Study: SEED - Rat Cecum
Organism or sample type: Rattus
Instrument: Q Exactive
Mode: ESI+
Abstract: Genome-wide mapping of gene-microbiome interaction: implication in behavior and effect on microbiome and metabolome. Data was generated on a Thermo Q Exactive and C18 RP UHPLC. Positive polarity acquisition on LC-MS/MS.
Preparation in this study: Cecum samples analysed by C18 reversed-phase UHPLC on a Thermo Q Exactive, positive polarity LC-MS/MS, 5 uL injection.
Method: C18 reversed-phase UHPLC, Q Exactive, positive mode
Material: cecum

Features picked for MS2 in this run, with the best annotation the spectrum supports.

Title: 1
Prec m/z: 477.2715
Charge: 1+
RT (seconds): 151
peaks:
peak_mz 70.065 | height 267 | assignment C4H8N+
peak_mz 72.081 | height 429 | assignment C4H10N+
peak_mz 86.097 | height 110 | assignment C5H12N+
peak_mz 116.071 | height 492 | assignment C5H10NO2+
peak_mz 129.102 | height 75 | assignment C6H13N2O+
peak_mz 136.076 | height 1000 | assignment C8H10NO+
peak_mz 171.149 | height 497 | assignment C9H19N2O+
peak_mz 199.144 | height 310 | assignment C10H19N2O2+
peak_mz 279.132 | height 393
peak_mz 445.442 | height 68
//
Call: C24H37N4O6+; most likely C24H36N4O6 as [M+H]+. No structure assigned. Likely class: Polypeptides.
Ranked candidates for C24H36N4O6 [M+H]+: 0.19 CC(C)C(N)C(=O)NC(C(=O)NC(Cc1ccc(O)cc1)C(=O)N1CCCC1C(=O)O)C(C)C (in silico); 0.81 something else

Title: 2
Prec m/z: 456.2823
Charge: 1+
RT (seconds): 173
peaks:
peak_mz 70.065 | height 1000 | assignment C4H8N+
peak_mz 72.081 | height 63 | assignment C4H10N+
peak_mz 86.097 | height 555 | assignment C5H12N+
peak_mz 143.119 | height 69 | assignment C7H15N2O+
peak_mz 155.082 | height 264 | assignment C7H11N2O2+
peak_mz 171.113 | height 78 | assignment C8H15N2O2+
peak_mz 184.107 | height 71 | assignment C8H14N3O2+
peak_mz 200.139 | height 68 | assignment C9H18N3O2+
peak_mz 212.103 | height 691 | assignment C9H14N3O3+
peak_mz 219.745 | height 54
peak_mz 228.133 | height 92 | assignment C10H18N3O3+
peak_mz 297.193 | height 378 | assignment C14H25N4O3+
peak_mz 325.186 | height 239 | assignment C15H25N4O4+
peak_mz 456.284 | height 185 | assignment C21H38N5O6+ precursor
//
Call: C21H38N5O6+; most likely C21H37N5O6 as [M+H]+. No structure assigned. Likely class: Polypeptides.

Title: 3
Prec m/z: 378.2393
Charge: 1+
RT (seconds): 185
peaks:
peak_mz 70.065 | height 71 | assignment C4H8N+
peak_mz 72.081 | height 352 | assignment C4H10N+
peak_mz 86.096 | height 1000 | assignment C5H12N+
peak_mz 113.929 | height 76
peak_mz 117.150 | height 61
peak_mz 120.081 | height 105 | assignment C8H10N+
peak_mz 173.944 | height 80
peak_mz 176.003 | height 72
peak_mz 185.165 | height 822 | assignment C10H21N2O+
peak_mz 213.160 | height 130 | assignment C11H21N2O2+
peak_mz 230.136 | height 72
peak_mz 263.066 | height 72
//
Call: C20H32N3O4+; most likely C20H31N3O4 as [M+H]+. No structure assigned. Likely class: Polypeptides.
Ranked candidates for C20H31N3O4 [M+H]+: 0.44 Ile-Val-Phe, CCC(C)C(N)C(=O)NC(C(=O)NC(Cc1ccccc1)C(=O)O)C(C)C; 0.04 Leu-Val-Phe, CC(C)CC(N)C(=O)NC(C(=O)NC(Cc1ccccc1)C(=O)O)C(C)C; 0.03 Val-Ile-Phe, CCC(C)C(NC(=O)C(N)C(C)C)C(=O)NC(Cc1ccccc1)C(=O)O; 0.49 something else

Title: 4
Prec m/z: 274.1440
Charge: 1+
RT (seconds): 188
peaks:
peak_mz 97.102 | height 47 | assignment C7H13+
peak_mz 107.049 | height 1000 | assignment C7H7O+
peak_mz 108.081 | height 409 | assignment C7H10N+
peak_mz 150.092 | height 79 | assignment C9H12NO+
peak_mz 168.102 | height 803 | assignment C9H14NO2+
peak_mz 169.105 | height 46
peak_mz 201.131 | height 47
peak_mz 214.124 | height 91 | assignment C14H16NO+
peak_mz 251.060 | height 44
peak_mz 274.143 | height 572 | assignment C16H20NO3+ precursor
//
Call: C16H20NO3+; most likely C16H19NO3 as [M+H]+. No structure assigned.

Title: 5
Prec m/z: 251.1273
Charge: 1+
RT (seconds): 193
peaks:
peak_mz 87.921 | height 69
peak_mz 90.883 | height 67
peak_mz 116.058 | height 66
peak_mz 121.064 | height 85 | assignment C8H9O+
peak_mz 202.916 | height 68
peak_mz 205.122 | height 388 | assignment C13H17O2+
peak_mz 251.128 | height 1000 | assignment C14H19O4+ precursor
//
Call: C14H19O4+; most likely C14H18O4 as [M+H]+. No structure assigned.
Ranked candidates for C14H18O4 [M+H]+: 0.48 Trolox, Cc1c(C)c2c(c(C)c1O)CCC(C)(C(=O)O)O2; 0.04 COc1cc2c(cc1OC)CC(C)(C(=O)O)CC2; 0.03 2-(2,4-dimethoxy-3-methylphenyl)-3-methylbut-2-enoic acid, COc1ccc(C(C(=O)O)=C(C)C)c(OC)c1C; 0.45 something else

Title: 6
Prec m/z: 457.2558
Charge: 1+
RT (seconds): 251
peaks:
peak_mz 157.103 | height 8
peak_mz 170.994 | height 9
peak_mz 439.245 | height 353 | assignment C25H36NaO5+
peak_mz 440.250 | height 46
peak_mz 457.256 | height 1000 | assignment C25H38NaO6+ precursor
//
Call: Ion formula C25H38NaO6+; adduct and structure open.

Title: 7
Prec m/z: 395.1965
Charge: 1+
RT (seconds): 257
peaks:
peak_mz 56.018 | height 22
peak_mz 69.069 | height 26
peak_mz 85.014 | height 25
peak_mz 107.049 | height 27
peak_mz 120.080 | height 39
peak_mz 124.076 | height 216 | assignment C7H10NO+
peak_mz 198.092 | height 37
peak_mz 212.107 | height 52 | assignment C14H14NO+
peak_mz 271.090 | height 34
peak_mz 271.120 | height 1000 | assignment C16H17NO3+•
peak_mz 272.127 | height 719 | assignment C16H18NO3+
peak_mz 273.130 | height 35
peak_mz 377.229 | height 37
peak_mz 395.196 | height 375 | assignment C23H27N2O4+ precursor
//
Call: Tentative composition C23H27N2O4+.

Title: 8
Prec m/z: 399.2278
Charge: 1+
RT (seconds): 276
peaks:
peak_mz 107.049 | height 260 | assignment C7H7O+
peak_mz 108.081 | height 177 | assignment C7H10N+
peak_mz 126.091 | height 74 | assignment C7H12NO+
peak_mz 150.091 | height 176 | assignment C9H12NO+
peak_mz 168.102 | height 1000 | assignment C9H14NO2+
peak_mz 169.106 | height 47
peak_mz 180.102 | height 61 | assignment C10H14NO2+
peak_mz 214.123 | height 158 | assignment C14H16NO+
peak_mz 274.144 | height 507 | assignment C16H20NO3+
peak_mz 275.146 | height 50
peak_mz 275.175 | height 203 | assignment C16H23N2O2+
peak_mz 293.186 | height 317 | assignment C16H25N2O3+
peak_mz 339.207 | height 54 | assignment C21H27N2O2+
peak_mz 399.228 | height 110 | assignment C23H31N2O4+ precursor
//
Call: C23H31N2O4+; most likely C23H30N2O4 as [M+H]+. No structure assigned.

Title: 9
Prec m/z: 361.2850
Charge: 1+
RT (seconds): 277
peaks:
peak_mz 67.055 | height 190 | assignment C5H7+
peak_mz 72.081 | height 810 | assignment C4H10N+
peak_mz 81.070 | height 260 | assignment C6H9+
peak_mz 95.085 | height 84 | assignment C7H11+
peak_mz 123.117 | height 144 | assignment C9H15+
peak_mz 147.081 | height 250 | assignment C10H11O+
peak_mz 151.075 | height 156 | assignment C9H11O2+
peak_mz 163.075 | height 208 | assignment C10H11O2+
peak_mz 175.075 | height 169 | assignment C11H11O2+
peak_mz 245.190 | height 189 | assignment C17H25O+
peak_mz 273.185 | height 168 | assignment C18H25O2+
peak_mz 290.212 | height 158 | assignment C18H28NO2+
peak_mz 344.259 | height 607 | assignment C22H34NO2+
peak_mz 361.285 | height 1000 | assignment C22H37N2O2+ precursor
//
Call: Ion formula C22H37N2O2+; adduct and structure open.

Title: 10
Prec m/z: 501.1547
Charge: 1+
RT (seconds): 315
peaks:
peak_mz 90.908 | height 42
peak_mz 107.049 | height 1000 | assignment C7H7O+
peak_mz 133.160 | height 46
peak_mz 151.039 | height 55 | assignment C8H7O3+
peak_mz 183.029 | height 52 | assignment C8H7O5+
peak_mz 195.028 | height 394 | assignment C9H7O5+
peak_mz 206.073 | height 52
peak_mz 271.060 | height 82 | assignment C15H11O5+
peak_mz 301.070 | height 68 | assignment C16H13O6+
peak_mz 313.070 | height 239 | assignment C17H13O6+
peak_mz 395.111 | height 88 | assignment C22H19O7+
peak_mz 407.113 | height 255 | assignment C23H19O7+
peak_mz 428.917 | height 55
peak_mz 484.672 | height 55
//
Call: C29H25O8+; most likely C29H24O8 as [M+H]+. No structure assigned. Likely class: Diarylheptanoids.
Ranked candidates for C29H24O8 [M+H]+: 0.13 gericudranin D, O=C1c2c(O)c(Cc3ccc(O)cc3)c(O)c(Cc3ccc(O)cc3)c2OC(c2ccc(O)cc2)C1O; 0.87 something else

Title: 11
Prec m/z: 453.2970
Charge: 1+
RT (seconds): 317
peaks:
peak_mz 65.008 | height 48
peak_mz 149.134 | height 47
peak_mz 306.053 | height 49
peak_mz 352.023 | height 48
peak_mz 413.266 | height 1000 | assignment C24H38NaO4+
peak_mz 453.297 | height 977 | assignment C27H42NaO4+ precursor
//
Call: Ion formula C27H42NaO4+; adduct and structure open. Likely class: Steroids and steroid derivatives. Another ion of the same compound would help confirm this.

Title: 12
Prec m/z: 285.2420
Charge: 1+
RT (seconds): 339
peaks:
peak_mz 57.034 | height 89 | assignment C3H5O+
peak_mz 57.070 | height 285 | assignment C4H9+
peak_mz 57.953 | height 41
peak_mz 67.054 | height 69 | assignment C5H7+
peak_mz 69.070 | height 85 | assignment C5H9+
peak_mz 71.086 | height 331 | assignment C5H11+
peak_mz 81.070 | height 201 | assignment C6H9+
peak_mz 85.101 | height 168 | assignment C6H13+
peak_mz 95.086 | height 99 | assignment C7H11+
peak_mz 97.101 | height 74 | assignment C7H13+
peak_mz 109.101 | height 65 | assignment C8H13+
peak_mz 119.864 | height 41
peak_mz 229.217 | height 54 | assignment C14H29O2+
peak_mz 285.242 | height 1000 | assignment C17H33O3+ precursor
//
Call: Ion formula C17H33O3+; adduct and structure open. Likely class: Glycerolipids.

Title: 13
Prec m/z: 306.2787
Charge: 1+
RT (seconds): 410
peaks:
peak_mz 67.054 | height 36
peak_mz 79.055 | height 20
peak_mz 81.070 | height 35
peak_mz 82.065 | height 28
peak_mz 93.070 | height 27
peak_mz 121.101 | height 113 | assignment C9H13+
peak_mz 122.105 | height 21
peak_mz 135.117 | height 31
peak_mz 264.268 | height 1000 | assignment C18H34N+
peak_mz 265.271 | height 97
peak_mz 306.280 | height 113 | assignment C20H36NO+ precursor
//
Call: Tentative composition C20H36NO+.

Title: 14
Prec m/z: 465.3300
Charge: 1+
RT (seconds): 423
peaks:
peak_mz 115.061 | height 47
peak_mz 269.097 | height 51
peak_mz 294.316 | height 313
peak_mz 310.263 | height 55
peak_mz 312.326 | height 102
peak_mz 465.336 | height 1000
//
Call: Unassigned.

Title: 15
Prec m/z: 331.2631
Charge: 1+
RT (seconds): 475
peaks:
peak_mz 67.055 | height 104 | assignment C5H7+
peak_mz 81.070 | height 76 | assignment C6H9+
peak_mz 91.054 | height 152 | assignment C7H7+
peak_mz 93.070 | height 98 | assignment C7H9+
peak_mz 95.086 | height 312 | assignment C7H11+
peak_mz 105.070 | height 132 | assignment C8H9+
peak_mz 107.086 | height 98 | assignment C8H11+
peak_mz 121.101 | height 82 | assignment C9H13+
peak_mz 133.102 | height 108 | assignment C10H13+
peak_mz 135.117 | height 96 | assignment C10H15+
peak_mz 147.117 | height 106 | assignment C11H15+
peak_mz 161.132 | height 87 | assignment C12H17+
peak_mz 195.971 | height 108
peak_mz 331.263 | height 1000 | assignment C22H35O2+ precursor
//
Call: Ion formula C22H35O2+; adduct and structure open. Likely class: Fatty Acyls.

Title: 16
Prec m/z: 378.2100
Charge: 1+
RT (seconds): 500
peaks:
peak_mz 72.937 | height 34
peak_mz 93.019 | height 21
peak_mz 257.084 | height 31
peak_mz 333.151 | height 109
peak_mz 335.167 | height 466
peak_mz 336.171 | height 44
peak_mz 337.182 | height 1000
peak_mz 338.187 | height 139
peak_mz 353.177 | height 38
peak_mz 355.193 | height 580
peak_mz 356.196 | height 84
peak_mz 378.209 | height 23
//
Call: Not annotated.

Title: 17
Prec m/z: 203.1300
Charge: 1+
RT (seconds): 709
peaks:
peak_mz 90.976 | height 32
peak_mz 111.968 | height 66
peak_mz 121.076 | height 52 | assignment C7H9N2+
peak_mz 122.071 | height 133 | assignment C6H8N3+
peak_mz 145.076 | height 29 | assignment C9H9N2+
peak_mz 160.087 | height 18 | assignment C9H10N3+
peak_mz 161.107 | height 88 | assignment C10H13N2+
peak_mz 162.091 | height 26 | assignment C8H10N4+•
peak_mz 162.103 | height 149 | assignment C9H12N3+
peak_mz 163.086 | height 48
peak_mz 163.110 | height 27 | assignment C9H13N3+•
peak_mz 186.102 | height 123 | assignment C11H12N3+
peak_mz 187.097 | height 47 | assignment C10H11N4+
peak_mz 203.129 | height 1000 | assignment C11H15N4+ precursor
//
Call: Ion formula C11H15N4+; adduct and structure open.
